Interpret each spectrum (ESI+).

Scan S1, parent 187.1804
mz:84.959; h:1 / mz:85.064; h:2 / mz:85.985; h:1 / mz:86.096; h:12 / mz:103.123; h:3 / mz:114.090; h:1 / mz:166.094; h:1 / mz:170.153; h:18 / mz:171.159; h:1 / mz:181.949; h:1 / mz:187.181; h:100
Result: Ion C10H23N2O+, likely [M+H]+ of C10H22N2O; structure open. (p = 0.97). Retention 65 s.
Candidates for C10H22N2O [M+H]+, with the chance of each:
- 0.06 C5:0 Cadaverine, CCCCC(=O)NCCCCCN (in silico)
- 0.05 N-(5-aminopentyl)-3-methylbutanamide, CC(C)CC(=O)NCCCCCN (in silico)
- 0.89 not listed
Peaks:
- 85.064 = C5H9O+ loss of C5H14N2
- 86.096 = C5H12N+ loss of C5H11NO
- 103.123 = C5H15N2+ loss of C5H8O
- 170.153 = C10H20NO+ loss of NH3
- 187.181 = C10H23N2O+ (precursor)

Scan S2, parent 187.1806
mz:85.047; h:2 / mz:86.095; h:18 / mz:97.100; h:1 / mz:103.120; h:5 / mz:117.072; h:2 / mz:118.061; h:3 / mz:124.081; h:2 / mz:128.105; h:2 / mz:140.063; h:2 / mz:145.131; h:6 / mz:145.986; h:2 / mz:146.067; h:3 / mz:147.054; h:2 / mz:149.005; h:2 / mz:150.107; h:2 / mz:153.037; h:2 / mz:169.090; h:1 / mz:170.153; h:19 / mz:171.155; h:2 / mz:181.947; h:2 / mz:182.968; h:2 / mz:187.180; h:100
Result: Ion C10H23N2O+, likely [M+H]+ of C10H22N2O; structure open. (p = 0.98). Retention 50 s.
Peaks:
- 86.095 = C5H12N+ loss of C5H11NO
- 97.100 = C7H13+ loss of C3H10N2O
- 170.153 = C10H20NO+ loss of NH3
- 187.180 = C10H23N2O+ (precursor)

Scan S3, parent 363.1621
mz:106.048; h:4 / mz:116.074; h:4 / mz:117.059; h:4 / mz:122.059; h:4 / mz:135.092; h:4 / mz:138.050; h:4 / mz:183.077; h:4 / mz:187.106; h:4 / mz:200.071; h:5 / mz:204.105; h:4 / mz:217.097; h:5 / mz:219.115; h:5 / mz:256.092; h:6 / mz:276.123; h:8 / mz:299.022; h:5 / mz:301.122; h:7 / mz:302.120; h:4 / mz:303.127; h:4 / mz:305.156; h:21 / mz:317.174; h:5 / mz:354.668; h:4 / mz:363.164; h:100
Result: No annotation. Retention 136 s.

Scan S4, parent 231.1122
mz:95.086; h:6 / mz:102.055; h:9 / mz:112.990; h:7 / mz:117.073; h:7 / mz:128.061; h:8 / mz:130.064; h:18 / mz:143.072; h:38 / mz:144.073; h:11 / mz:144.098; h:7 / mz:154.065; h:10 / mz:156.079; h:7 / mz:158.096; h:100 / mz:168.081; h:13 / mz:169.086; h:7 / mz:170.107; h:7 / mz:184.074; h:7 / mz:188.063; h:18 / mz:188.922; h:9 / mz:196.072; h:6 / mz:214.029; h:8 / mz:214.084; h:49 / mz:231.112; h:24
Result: Level 3: C13H14N2O2 | [M+H]+ | Tetrahydroharman-3-carboxylic acid or isomer | CC1NC(C(=O)O)Cc2c1[nH]c1ccccc21. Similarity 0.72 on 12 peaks. Retention 101 s.
Peaks:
- 130.064 = C9H8N+ loss of C4H7NO2
- 143.072 = C10H9N+•
- 154.065 = C11H8N+ loss of C2H7NO2
- 158.096 = C11H12N+ loss of C2H3NO2
- 168.081 = C12H10N+ loss of CH5NO2
- 214.084 = C13H12NO2+ loss of NH3
- 231.112 = C13H15N2O2+ (precursor)

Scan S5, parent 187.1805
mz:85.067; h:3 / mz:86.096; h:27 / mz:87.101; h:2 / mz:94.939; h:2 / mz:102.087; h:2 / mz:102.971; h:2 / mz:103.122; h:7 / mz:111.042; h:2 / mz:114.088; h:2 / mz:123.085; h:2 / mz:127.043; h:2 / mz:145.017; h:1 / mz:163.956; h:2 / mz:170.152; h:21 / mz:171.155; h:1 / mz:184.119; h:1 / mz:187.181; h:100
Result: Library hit: C5:0 Cadaverine; C10H22N2O; [M+H]+; CCCCC(=O)NCCCCCN. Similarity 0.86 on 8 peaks. Retention 67 s.
Peaks:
- 86.096 = C5H12N+ (piece *CCCCCN)
- 103.122 = C5H15N2+ (piece *NCCCCCN)
- 170.152 = C10H20NO+ loss of NH3
- 187.181 = C10H23N2O+ (precursor)

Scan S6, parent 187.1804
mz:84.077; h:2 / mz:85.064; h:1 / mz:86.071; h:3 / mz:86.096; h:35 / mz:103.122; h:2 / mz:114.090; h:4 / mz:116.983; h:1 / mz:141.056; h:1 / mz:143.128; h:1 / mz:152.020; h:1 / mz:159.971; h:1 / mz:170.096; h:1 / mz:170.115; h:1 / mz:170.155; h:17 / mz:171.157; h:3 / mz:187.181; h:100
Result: Neutral formula C10H22N2O ([M+H]+); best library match C5:0 Cadaverine, SMILES CCCCC(=O)NCCCCCN. Regioisomers cannot be ruled out by MS2. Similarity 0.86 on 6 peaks. Retention 64 s.
Peaks:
- 85.064 = C5H9O+ (piece *C(=O)CCCC)
- 86.096 = C5H12N+ (piece *CCCCCN)
- 103.122 = C5H15N2+ (piece *NCCCCCN)
- 114.090 = C6H12NO+ (piece *CNC(=O)CCCC)
- 187.181 = C10H23N2O+ (precursor)

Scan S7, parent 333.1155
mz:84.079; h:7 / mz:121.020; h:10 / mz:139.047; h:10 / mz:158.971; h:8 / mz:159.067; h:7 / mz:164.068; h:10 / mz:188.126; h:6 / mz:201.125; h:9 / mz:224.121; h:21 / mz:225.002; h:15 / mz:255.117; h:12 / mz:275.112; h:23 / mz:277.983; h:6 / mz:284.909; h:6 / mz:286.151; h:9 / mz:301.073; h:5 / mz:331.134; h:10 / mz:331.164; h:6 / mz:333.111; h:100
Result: Unknown. Retention 123 s.

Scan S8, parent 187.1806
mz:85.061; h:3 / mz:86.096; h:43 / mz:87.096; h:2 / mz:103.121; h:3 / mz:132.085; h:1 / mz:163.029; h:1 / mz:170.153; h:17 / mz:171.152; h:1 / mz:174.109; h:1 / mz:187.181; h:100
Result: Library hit: C5:0 Cadaverine; C10H22N2O; [M+H]+; N(CCCCCN)C(=O)CCCC. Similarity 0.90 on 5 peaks. Retention 66 s.
Peaks:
- 86.096 = C5H12N+ (piece *CCCCCN)
- 170.153 = C10H20NO+ loss of NH3
- 187.181 = C10H23N2O+ (precursor)

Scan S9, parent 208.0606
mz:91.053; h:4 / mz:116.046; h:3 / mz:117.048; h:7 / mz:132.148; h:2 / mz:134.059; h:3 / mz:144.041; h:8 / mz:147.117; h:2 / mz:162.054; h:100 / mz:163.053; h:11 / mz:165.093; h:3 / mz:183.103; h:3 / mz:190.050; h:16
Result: Ion C10H10NO4+, likely [M+H]+ of C10H9NO4; structure open. (p = 0.97). Retention 88 s.
Candidates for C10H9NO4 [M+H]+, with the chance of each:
- 0.08 2-(6-hydroxy-2-oxo-1,3-dihydroindol-3-yl)acetic acid, O=C(O)CC1C(=O)Nc2cc(O)ccc21
- 0.07 2-(7-hydroxy-2-oxo-1,3-dihydroindol-3-yl)acetic acid, O=C(O)CC1C(=O)Nc2c(O)cccc21
- 0.05 2-(5-hydroxy-2-oxo-1,3-dihydroindol-3-yl)acetic acid, O=C(O)CC1C(=O)Nc2ccc(O)cc21 (in silico)
- 0.80 not listed
Peaks:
- 162.054 = C9H8NO2+ loss of CH2O2
- 190.050 = C10H8NO3+ loss of H2O

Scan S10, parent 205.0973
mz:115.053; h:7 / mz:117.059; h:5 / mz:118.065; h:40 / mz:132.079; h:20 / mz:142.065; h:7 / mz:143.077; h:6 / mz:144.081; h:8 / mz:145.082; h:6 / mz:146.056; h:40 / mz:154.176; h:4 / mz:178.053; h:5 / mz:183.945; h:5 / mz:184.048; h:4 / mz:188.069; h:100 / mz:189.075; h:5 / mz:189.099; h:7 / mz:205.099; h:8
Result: [M+H]+, C11H12N2O2, NC(Cc1c[nH]c2ccccc12)C(=O)O, Tryptophan [level 2] A positional isomer or stereoisomer could give the same spectrum. Compound class: Organoheterocyclic compounds / Indoles and derivatives. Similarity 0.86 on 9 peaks. Retention 43 s.
Peaks:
- 115.053 = C9H7+ loss of C2H6N2O2
- 118.065 = C8H8N+ (piece *c1c[nH]c2ccccc12)
- 132.079 = C9H10N+ (piece *Cc1c[nH]c2ccccc12)
- 142.065 = C10H8N+ loss of CH5NO2
- 188.069 = C11H10NO2+ loss of NH3

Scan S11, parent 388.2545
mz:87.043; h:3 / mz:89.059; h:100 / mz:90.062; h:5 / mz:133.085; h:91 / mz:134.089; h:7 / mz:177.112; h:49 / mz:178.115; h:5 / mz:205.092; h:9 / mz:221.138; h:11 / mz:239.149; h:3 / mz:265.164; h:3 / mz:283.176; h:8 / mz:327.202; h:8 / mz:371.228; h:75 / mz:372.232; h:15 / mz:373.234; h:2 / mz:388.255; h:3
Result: [M+NH4]+ of C16H34O9: Octaethylene glycol, OCCOCCOCCOCCOCCOCCOCCOCCO. Likely class: Organooxygen compounds. (p = 0.90). Retention 141 s.
Candidates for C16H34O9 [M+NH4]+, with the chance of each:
- 0.90 Octaethylene glycol, OCCOCCOCCOCCOCCOCCOCCOCCO
- 0.10 not listed
Peaks:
- 89.059 = C4H9O2+ (piece *CCOCCO)
- 133.085 = C6H13O3+ (piece *CCOCCOCCO)
- 371.228 = C16H35O9+ loss of NH3
- 388.255 = C16H38NO9+ (precursor)

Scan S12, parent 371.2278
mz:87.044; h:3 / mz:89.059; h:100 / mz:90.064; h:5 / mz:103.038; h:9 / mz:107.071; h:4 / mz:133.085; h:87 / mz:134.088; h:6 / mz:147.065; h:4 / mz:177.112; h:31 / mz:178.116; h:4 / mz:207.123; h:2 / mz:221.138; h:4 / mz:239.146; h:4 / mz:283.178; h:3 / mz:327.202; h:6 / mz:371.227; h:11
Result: Ion formula C16H35O9+; adduct and structure open. Likely class: Organooxygen compounds. (p = 0.99). Retention 139 s.
Peaks:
- 89.059 = C4H9O2+
- 103.038 = C4H7O3+
- 133.085 = C6H13O3+
- 177.112 = C8H17O4+ loss of C8H18O5
- 221.138 = C10H21O5+ loss of C6H14O4
- 371.227 = C16H35O9+ (precursor)

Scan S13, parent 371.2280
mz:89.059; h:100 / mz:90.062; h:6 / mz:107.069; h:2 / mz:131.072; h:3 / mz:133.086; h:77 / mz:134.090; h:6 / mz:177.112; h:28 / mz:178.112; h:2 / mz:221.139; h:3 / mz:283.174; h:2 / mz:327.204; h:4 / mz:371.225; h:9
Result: Ion formula C16H35O9+; adduct and structure open. Likely class: Organooxygen compounds. (p = 0.99). Retention 141 s.
Peaks:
- 89.059 = C4H9O2+
- 133.086 = C6H13O3+
- 177.112 = C8H17O4+ loss of C8H18O5
- 371.225 = C16H35O9+ (precursor)

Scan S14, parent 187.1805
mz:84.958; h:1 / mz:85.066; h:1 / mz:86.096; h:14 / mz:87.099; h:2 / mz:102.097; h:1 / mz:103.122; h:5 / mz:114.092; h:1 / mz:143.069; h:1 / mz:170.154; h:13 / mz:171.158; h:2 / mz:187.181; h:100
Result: Ion C10H23N2O+, likely [M+H]+ of C10H22N2O; structure open. (p = 0.98). Retention 58 s.
Candidates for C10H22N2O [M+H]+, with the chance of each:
- 0.06 C5:0 Cadaverine, CCCCC(=O)NCCCCCN (in silico)
- 0.05 N-(5-aminopentyl)-3-methylbutanamide, CC(C)CC(=O)NCCCCCN (in silico)
- 0.89 not listed
Peaks:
- 86.096 = C5H12N+ loss of C5H11NO
- 103.122 = C5H15N2+ loss of C5H8O
- 170.154 = C10H20NO+ loss of NH3
- 187.181 = C10H23N2O+ (precursor)

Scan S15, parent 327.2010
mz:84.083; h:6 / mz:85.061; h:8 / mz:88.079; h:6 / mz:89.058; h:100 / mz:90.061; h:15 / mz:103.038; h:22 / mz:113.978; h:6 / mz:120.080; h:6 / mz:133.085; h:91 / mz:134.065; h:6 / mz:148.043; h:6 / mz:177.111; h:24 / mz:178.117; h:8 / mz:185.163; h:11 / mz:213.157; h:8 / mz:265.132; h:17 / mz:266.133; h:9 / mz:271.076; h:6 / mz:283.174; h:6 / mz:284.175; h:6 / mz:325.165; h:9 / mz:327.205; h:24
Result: [M+H]+ of C14H30O8: heptaethylene glycol, OCCOCCOCCOCCOCCOCCOCCO. Likely class: Organooxygen compounds. (p = 1.00). Retention 127 s.
Candidates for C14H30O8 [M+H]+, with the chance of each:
- 1.00 heptaethylene glycol, OCCOCCOCCOCCOCCOCCOCCO
- 0.00 not listed
Peaks:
- 89.058 = C4H9O2+ (piece *CCOCCO)
- 103.038 = C4H7O3+
- 133.085 = C6H13O3+ (piece *CCOCCOCCO)
- 177.111 = C8H17O4+ (piece *CCOCCOCCOCCO)
- 283.174 = C12H27O7+ loss of C2H4O

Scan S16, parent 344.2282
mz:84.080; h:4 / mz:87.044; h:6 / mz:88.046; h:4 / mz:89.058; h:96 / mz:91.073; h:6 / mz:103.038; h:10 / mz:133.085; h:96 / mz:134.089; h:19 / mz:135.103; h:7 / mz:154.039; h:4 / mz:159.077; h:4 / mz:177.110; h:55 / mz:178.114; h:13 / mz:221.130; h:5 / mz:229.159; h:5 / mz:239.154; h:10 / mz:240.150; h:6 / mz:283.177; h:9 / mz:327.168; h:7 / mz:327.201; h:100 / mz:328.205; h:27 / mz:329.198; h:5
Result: [M+NH4]+ of C14H30O8: heptaethylene glycol, OCCOCCOCCOCCOCCOCCOCCO. Likely class: Organooxygen compounds. (p = 0.91). Retention 139 s.
Candidates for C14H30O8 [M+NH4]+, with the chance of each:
- 0.91 heptaethylene glycol, OCCOCCOCCOCCOCCOCCOCCO
- 0.09 not listed
Peaks:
- 87.044 = C4H7O2+
- 89.058 = C4H9O2+ (piece *CCOCCO)
- 103.038 = C4H7O3+
- 133.085 = C6H13O3+ (piece *CCOCCOCCO)
- 177.110 = C8H17O4+ (piece *CCOCCOCCOCCO)
- 327.201 = C14H31O8+ loss of NH3

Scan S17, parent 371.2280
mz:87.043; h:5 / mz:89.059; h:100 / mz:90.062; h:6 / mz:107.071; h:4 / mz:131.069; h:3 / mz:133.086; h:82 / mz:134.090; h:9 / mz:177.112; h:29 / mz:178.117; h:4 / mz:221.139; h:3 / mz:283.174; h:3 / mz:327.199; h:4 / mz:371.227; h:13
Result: [M+H]+ of C16H34O9: Octaethylene glycol, OCCOCCOCCOCCOCCOCCOCCOCCO. Likely class: Organooxygen compounds. (p = 0.92). Retention 140 s.
Candidates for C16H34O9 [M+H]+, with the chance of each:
- 0.92 Octaethylene glycol, OCCOCCOCCOCCOCCOCCOCCOCCO
- 0.08 not listed
Peaks:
- 87.043 = C4H7O2+
- 89.059 = C4H9O2+ (piece *CCOCCO)
- 133.086 = C6H13O3+ (piece *CCOCCOCCO)
- 327.199 = C14H31O8+ loss of C2H4O
- 371.227 = C16H35O9+ (precursor)

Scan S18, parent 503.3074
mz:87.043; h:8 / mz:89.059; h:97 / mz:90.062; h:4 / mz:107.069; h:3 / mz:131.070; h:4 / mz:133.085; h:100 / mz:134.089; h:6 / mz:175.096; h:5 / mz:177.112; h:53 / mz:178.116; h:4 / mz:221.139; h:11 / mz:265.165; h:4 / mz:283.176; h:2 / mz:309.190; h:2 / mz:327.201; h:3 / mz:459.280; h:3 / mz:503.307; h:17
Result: undecaethylene glycol, C22H46O12, [M+H]+, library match (level 2). SMILES OCCOCCOCCOCCOCCOCCOCCOCCOCCOCCOCCO. Compound class: Organooxygen compounds. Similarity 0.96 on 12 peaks. Retention 153 s.
Peaks:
- 87.043 = C4H7O2+
- 89.059 = C4H9O2+ (piece *CCOCCO)
- 107.069 = C4H11O3+ (piece *OCCOCCO)
- 131.070 = C6H11O3+
- 133.085 = C6H13O3+ (piece *CCOCCOCCO)
- 175.096 = C8H15O4+
- 177.112 = C8H17O4+ (piece *CCOCCOCCOCCO)
- 327.201 = C14H31O8+ (piece *OCCOCCOCCOCCOCCOCCOCCO)
- 503.307 = C22H47O12+ (precursor)

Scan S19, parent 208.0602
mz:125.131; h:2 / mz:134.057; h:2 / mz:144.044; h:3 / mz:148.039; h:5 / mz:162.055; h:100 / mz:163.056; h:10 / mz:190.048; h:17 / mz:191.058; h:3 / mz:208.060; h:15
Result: Ion C10H10NO4+, likely [M+H]+ of C10H9NO4; structure open. (p = 0.97). Retention 85 s.
Candidates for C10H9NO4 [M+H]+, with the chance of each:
- 0.08 2-(6-hydroxy-2-oxo-1,3-dihydroindol-3-yl)acetic acid, O=C(O)CC1C(=O)Nc2cc(O)ccc21
- 0.07 2-(7-hydroxy-2-oxo-1,3-dihydroindol-3-yl)acetic acid, O=C(O)CC1C(=O)Nc2c(O)cccc21
- 0.05 2-(5-hydroxy-2-oxo-1,3-dihydroindol-3-yl)acetic acid, O=C(O)CC1C(=O)Nc2ccc(O)cc21 (in silico)
- 0.80 not listed
Peaks:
- 148.039 = C8H6NO2+ loss of C2H4O2
- 162.055 = C9H8NO2+ loss of CH2O2
- 190.048 = C10H8NO3+ loss of H2O
- 208.060 = C10H10NO4+ (precursor)

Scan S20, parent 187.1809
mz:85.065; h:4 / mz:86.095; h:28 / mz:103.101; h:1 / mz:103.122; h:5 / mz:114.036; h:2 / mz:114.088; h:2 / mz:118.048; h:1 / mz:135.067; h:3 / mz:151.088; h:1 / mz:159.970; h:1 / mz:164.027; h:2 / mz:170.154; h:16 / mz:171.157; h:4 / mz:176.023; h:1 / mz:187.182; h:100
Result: Level 2: C5:0 Cadaverine | C10H22N2O | [M+H]+ | CCCCC(=O)NCCCCCN. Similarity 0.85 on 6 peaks. Retention 62 s.
Peaks:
- 85.065 = C5H9O+ (piece *C(=O)CCCC)
- 86.095 = C5H12N+ (piece *CCCCCN)
- 103.122 = C5H15N2+ (piece *NCCCCCN)
- 170.154 = C10H20NO+ loss of NH3

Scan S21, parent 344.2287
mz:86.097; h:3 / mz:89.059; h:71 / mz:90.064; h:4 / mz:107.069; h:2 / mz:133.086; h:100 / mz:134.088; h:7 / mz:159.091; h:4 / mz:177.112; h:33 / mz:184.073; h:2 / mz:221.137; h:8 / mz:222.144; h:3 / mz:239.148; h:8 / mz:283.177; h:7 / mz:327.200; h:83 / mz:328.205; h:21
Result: [M+NH4]+ of C14H30O8: heptaethylene glycol, OCCOCCOCCOCCOCCOCCOCCO. Likely class: Organooxygen compounds. (p = 0.94). Retention 138 s.
Candidates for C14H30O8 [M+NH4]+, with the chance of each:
- 0.94 heptaethylene glycol, OCCOCCOCCOCCOCCOCCOCCO
- 0.06 not listed
Peaks:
- 89.059 = C4H9O2+ (piece *CCOCCO)
- 133.086 = C6H13O3+ (piece *CCOCCOCCO)
- 177.112 = C8H17O4+ (piece *CCOCCOCCOCCO)
- 239.148 = C10H23O6+ (piece *OCCOCCOCCOCCOCCO)
- 327.200 = C14H31O8+ loss of NH3

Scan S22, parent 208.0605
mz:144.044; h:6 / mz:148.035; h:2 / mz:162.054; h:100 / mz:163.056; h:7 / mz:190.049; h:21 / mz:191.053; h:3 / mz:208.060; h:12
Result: Ion C10H10NO4+, likely [M+H]+ of C10H9NO4; structure open. (p = 0.98). Retention 95 s.
Candidates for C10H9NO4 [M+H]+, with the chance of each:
- 0.08 2-(6-hydroxy-2-oxo-1,3-dihydroindol-3-yl)acetic acid, O=C(O)CC1C(=O)Nc2cc(O)ccc21
- 0.07 2-(7-hydroxy-2-oxo-1,3-dihydroindol-3-yl)acetic acid, O=C(O)CC1C(=O)Nc2c(O)cccc21
- 0.05 2-(5-hydroxy-2-oxo-1,3-dihydroindol-3-yl)acetic acid, O=C(O)CC1C(=O)Nc2ccc(O)cc21 (in silico)
- 0.80 not listed
Peaks:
- 144.044 = C9H6NO+ loss of CH2O2 + H2O
- 162.054 = C9H8NO2+ loss of CH2O2
- 190.049 = C10H8NO3+ loss of H2O
- 208.060 = C10H10NO4+ (precursor)

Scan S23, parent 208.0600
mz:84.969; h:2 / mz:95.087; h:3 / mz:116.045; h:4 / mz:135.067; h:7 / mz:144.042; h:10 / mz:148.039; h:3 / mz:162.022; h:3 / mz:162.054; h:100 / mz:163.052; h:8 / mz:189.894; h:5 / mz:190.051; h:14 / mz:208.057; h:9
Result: Ion C10H10NO4+, likely [M+H]+ of C10H9NO4; structure open. (p = 0.96). Retention 80 s.
Candidates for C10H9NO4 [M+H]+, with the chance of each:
- 0.08 2-(6-hydroxy-2-oxo-1,3-dihydroindol-3-yl)acetic acid, O=C(O)CC1C(=O)Nc2cc(O)ccc21
- 0.07 2-(7-hydroxy-2-oxo-1,3-dihydroindol-3-yl)acetic acid, O=C(O)CC1C(=O)Nc2c(O)cccc21
- 0.05 2-(5-hydroxy-2-oxo-1,3-dihydroindol-3-yl)acetic acid, O=C(O)CC1C(=O)Nc2ccc(O)cc21 (in silico)
- 0.80 not listed
Peaks:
- 162.054 = C9H8NO2+ loss of CH2O2

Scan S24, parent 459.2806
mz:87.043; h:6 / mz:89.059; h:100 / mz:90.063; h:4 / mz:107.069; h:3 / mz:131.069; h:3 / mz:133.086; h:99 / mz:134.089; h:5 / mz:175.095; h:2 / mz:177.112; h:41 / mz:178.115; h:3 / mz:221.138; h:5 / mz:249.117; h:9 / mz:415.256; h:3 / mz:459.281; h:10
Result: [M+H]+ of C20H42O11. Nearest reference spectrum decaethylene glycol, OCCOCCOCCOCCOCCOCCOCCOCCOCCOCCO; the fit is partial, so an isomer is as likely. Retention 148 s.
Peaks:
- 87.043 = C4H7O2+
- 89.059 = C4H9O2+
- 107.069 = C4H11O3+
- 131.069 = C6H11O3+
- 133.086 = C6H13O3+
- 175.095 = C8H15O4+
- 177.112 = C8H17O4+
- 221.138 = C10H21O5+
- 459.281 = C20H43O11+ (precursor)

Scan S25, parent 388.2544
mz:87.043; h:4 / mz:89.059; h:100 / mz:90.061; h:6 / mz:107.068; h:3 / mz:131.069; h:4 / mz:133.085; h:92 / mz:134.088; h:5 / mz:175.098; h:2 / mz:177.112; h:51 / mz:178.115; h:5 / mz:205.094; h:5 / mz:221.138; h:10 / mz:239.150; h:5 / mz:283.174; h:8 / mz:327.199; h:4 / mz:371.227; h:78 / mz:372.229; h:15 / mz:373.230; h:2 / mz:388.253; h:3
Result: [M+NH4]+ of C16H34O9: Octaethylene glycol, OCCOCCOCCOCCOCCOCCOCCOCCO. Likely class: Organooxygen compounds. (p = 0.90). Retention 140 s.
Candidates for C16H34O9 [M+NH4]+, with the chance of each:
- 0.90 Octaethylene glycol, OCCOCCOCCOCCOCCOCCOCCOCCO
- 0.10 not listed
Peaks:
- 87.043 = C4H7O2+
- 89.059 = C4H9O2+ (piece *CCOCCO)
- 131.069 = C6H11O3+
- 133.085 = C6H13O3+ (piece *CCOCCOCCO)
- 177.112 = C8H17O4+ (piece *CCOCCOCCOCCO)
- 283.174 = C12H27O7+ (piece *OCCOCCOCCOCCOCCOCCO)
- 327.199 = C14H31O8+ (piece *OCCOCCOCCOCCOCCOCCOCCO)
- 371.227 = C16H35O9+ loss of NH3
- 388.253 = C16H38NO9+ (precursor)

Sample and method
Source: Homo sapiens
Mass spectrometer: maXis
Method: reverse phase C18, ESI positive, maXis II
Clinical group: liver cirrhosis
Material: feces
Extract: methanol-water (1:1)
Project: twin study
